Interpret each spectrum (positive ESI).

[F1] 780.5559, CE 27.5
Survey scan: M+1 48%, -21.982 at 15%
{"peaks": [[184.0739,999,"C5H15NO4P+"],[86.0966,42,"C5H12N+"]]}
Call: Level 3: PC 36:5 | C44H78NO8P | [M+H]+. RT = 6.1 min

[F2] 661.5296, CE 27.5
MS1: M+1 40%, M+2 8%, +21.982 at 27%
{"peaks": [[184.0741,999,"C5H15NO4P+"],[91.9522,51]]}
Call: sphingomyelin; SM 31:1;O2; C36H73N2O6P; [M+H]+. RT = 6.2 min

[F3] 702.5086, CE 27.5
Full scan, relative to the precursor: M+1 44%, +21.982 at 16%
{"peaks": [[184.0739,999,"C5H15NO4P+"],[91.9524,81]]}
Call: [M+H]+ of PC 30:2, C38H72NO8P (rule-based lipid annotation). RT = 6.2 min

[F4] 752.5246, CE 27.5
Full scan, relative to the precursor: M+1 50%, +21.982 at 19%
{"peaks": [[184.0741,999,"C5H15NO4P+"],[91.9512,111],[89.0602,45]]}
Call: phosphatidylcholine; PC 34:5; C42H74NO8P; [M+H]+. Sum composition; the individual chains are not resolved. RT = 6.3 min

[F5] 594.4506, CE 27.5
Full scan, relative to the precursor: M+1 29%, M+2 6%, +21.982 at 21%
{"peaks": [[184.0740,999,"C5H15NO4P+"],[104.1075,86,"C5H14NO+"],[91.9521,84]]}
Call: Fragments are those of a lysophosphatidylcholine. Mass fits LPC 23:0, C31H64NO7P, as [M+H]+. Branching and the place of the chain on the backbone are not determined. RT = 6.4 min

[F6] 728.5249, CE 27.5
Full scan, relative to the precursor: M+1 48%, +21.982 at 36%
{"peaks": [[184.0739,999,"C5H15NO4P+"],[91.9540,101],[91.9482,81],[86.0967,45,"C5H12N+"]]}
Call: phosphatidylcholine; PC 32:3; C40H74NO8P; [M+H]+. Sum composition; the individual chains are not resolved. RT = 6.4 min

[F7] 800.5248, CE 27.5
{"peaks": [[184.0739,999,"C5H15NO4P+"]]}
Call: C46H75NO8P+; most likely C46H74NO8P as [M+H]+. No structure assigned. Likely class: Glycerophospholipids. Estimated probability 0.94. RT = 6.5 min

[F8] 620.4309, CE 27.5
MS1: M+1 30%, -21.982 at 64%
{"peaks": [[620.4316,999,"C32H63NO8P+ precursor"],[184.0734,448,"C5H15NO4P+"],[104.1074,341,"C5H14NO+"],[91.9518,172],[68.9361,67],[368.3265,54],[444.5307,47],[562.0444,46],[59.0353,41],[469.4449,41]]}
Call: Fragments are those of a phosphatidylcholine. Mass fits PC 24:1, C32H62NO8P, as [M+H]+. RT = 6.5 min

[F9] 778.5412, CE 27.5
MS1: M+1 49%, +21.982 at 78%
{"peaks": [[184.0739,999,"C5H15NO4P+"],[91.9516,55]]}
Call: Level 3: PC 36:6 | C44H76NO8P | [M+H]+. RT = 6.5 min

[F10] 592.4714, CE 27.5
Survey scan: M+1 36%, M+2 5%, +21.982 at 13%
{"peaks": [[104.1074,999,"C5H14NO+"],[592.4708,124,"C32H67NO6P+ precursor"],[184.0737,91,"C5H15NO4P+"],[91.9519,50],[86.0970,43,"C5H12N+"]]}
Call: Lipid LPC O-24:1 (C32H66NO6P, [M+H]+); chains and positions are not fixed. Estimated probability 0.94. RT = 6.5 min

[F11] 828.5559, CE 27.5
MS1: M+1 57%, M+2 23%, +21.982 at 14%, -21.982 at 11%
{"peaks": [[184.0740,999,"C5H15NO4P+"],[91.9537,50]]}
Call: phosphatidylcholine; PC 40:9; C48H78NO8P; [M+H]+. Sum composition; the individual chains are not resolved. RT = 6.6 min

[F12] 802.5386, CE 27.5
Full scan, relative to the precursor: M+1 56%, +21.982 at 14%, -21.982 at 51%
{"peaks": [[184.0740,999,"C5H15NO4P+"],[91.9481,62],[91.9536,55],[86.0967,42,"C5H12N+"]]}
Call: PC 38:8, C46H76NO8P, [M+H]+; phosphatidylcholine by its class-specific fragments. RT = 6.6 min

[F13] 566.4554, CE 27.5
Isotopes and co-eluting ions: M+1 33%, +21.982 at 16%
{"peaks": [[104.1074,999,"C5H14NO+"],[566.4552,117,"C30H65NO6P+ precursor"],[184.0739,117,"C5H15NO4P+"],[86.0965,59,"C5H12N+"],[91.9504,55]]}
Call: The ion is C30H65NO6P+. Estimated probability 1.00. RT = 6.7 min

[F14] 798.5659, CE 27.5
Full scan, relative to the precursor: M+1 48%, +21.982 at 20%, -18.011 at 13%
{"peaks": [[184.0740,999,"C5H15NO4P+"],[86.0969,66,"C5H12N+"],[91.9498,46]]}
Call: Lipid PC 36:4;O (C44H80NO9P, [M+H]+); chains and positions are not fixed. Estimated probability 0.97. RT = 6.7 min

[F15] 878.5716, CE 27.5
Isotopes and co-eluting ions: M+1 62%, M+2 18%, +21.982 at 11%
{"peaks": [[184.0739,999,"C5H15NO4P+"],[309.2801,57,"C20H37O2+"],[86.0967,47,"C5H12N+"],[91.9541,43]]}
Call: phosphatidylcholine; PC 44:12; C52H80NO8P; [M+H]+. Sum composition; the individual chains are not resolved. RT = 6.8 min

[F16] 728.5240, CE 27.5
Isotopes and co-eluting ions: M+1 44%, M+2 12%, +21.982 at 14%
{"peaks": [[184.0740,999,"C5H15NO4P+"]]}
Call: phosphatidylcholine; PC 32:3; C40H74NO8P; [M+H]+. Only the total of carbons and double bonds is known. RT = 6.8 min

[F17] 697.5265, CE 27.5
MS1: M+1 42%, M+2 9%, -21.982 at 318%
{"peaks": [[514.4613,999],[638.4539,348,"C34H66NNaO6P+"],[86.0967,267,"C5H12N+"],[146.9823,252,"C2H5NaO4P+"],[91.9495,41]]}
Call: Lipid SM 32:1;O2 (C37H75N2O6P, [M+Na]+); chains and positions are not fixed. Estimated probability 0.96. RT = 6.9 min

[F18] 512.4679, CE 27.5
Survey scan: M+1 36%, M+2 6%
{"peaks": [[85.0287,999,"C4H5O2+"],[512.4695,663,"C31H62NO4+ precursor"],[60.0812,179,"C3H10N+"],[91.9509,145],[453.3942,55,"C28H53O4+"]]}
Call: acylcarnitine; CAR 24:0; C31H61NO4; [M+H]+. RT = 6.9 min

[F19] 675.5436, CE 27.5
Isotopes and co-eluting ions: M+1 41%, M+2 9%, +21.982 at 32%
{"peaks": [[184.0740,999,"C5H15NO4P+"]]}
Call: C37H76N2O6P+; most likely C37H75N2O6P as [M+H]+. No structure assigned. Estimated probability 0.96. RT = 6.9 min

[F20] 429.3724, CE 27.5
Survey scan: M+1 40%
{"peaks": [[165.0916,999,"C10H13O2+"],[429.3735,359,"C29H49O2+ precursor"],[163.1123,176,"C11H15O+"],[91.9513,158],[205.1237,152,"C13H17O2+"],[191.1072,150,"C12H15O2+"],[57.0703,111,"C4H9+"],[149.0972,108,"C10H13O+"],[219.1382,108,"C14H19O2+"],[177.0919,101,"C11H13O2+"]]}
Call: The ion is C29H49O2+. Likely class: Prenol lipids. Estimated probability 0.99. RT = 6.9 min.
Candidates, with the chance of each: Cc1c(C)c2c(c(C)c1O)C=CC(C)(CCCC(C)CCCC(C)CCCC(C)C)O2 as [M+H]+: 0.12; Tocopherylquinone, CC1=C(C)C(=O)C(CCC(C)(O)CCCC(C)CCCC(C)CCCC(C)C)=C(C)C1=O as [M+H-H2O]+: 0.09; Cc1c(C)c2c(c(C)c1O)CCC(C)(CCCC(C)CCCC(C)CCCC(C)(C)O)O2 as [M+H-H2O]+: 0.04; 13-hydroxy-alpha-tocopherol, Cc1c(C)c2c(c(C)c1O)CCC(C)(CCCC(C)CCCC(C)CCCC(C)CO)O2 as [M+H-H2O]+: 0.03; none of these: 0.72

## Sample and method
Organism: Mus musculus
Mass spectrometer: Thermo Q Exactive Orbitrap
This injection: material: blood plasma; treatment: vehicle; medium: high-fat diet; diet: HFD; chromatography: Reversed phase; Thermo Acclaim C30 (150 x 2.1mm,3um); sample source: Plasma
Dataset: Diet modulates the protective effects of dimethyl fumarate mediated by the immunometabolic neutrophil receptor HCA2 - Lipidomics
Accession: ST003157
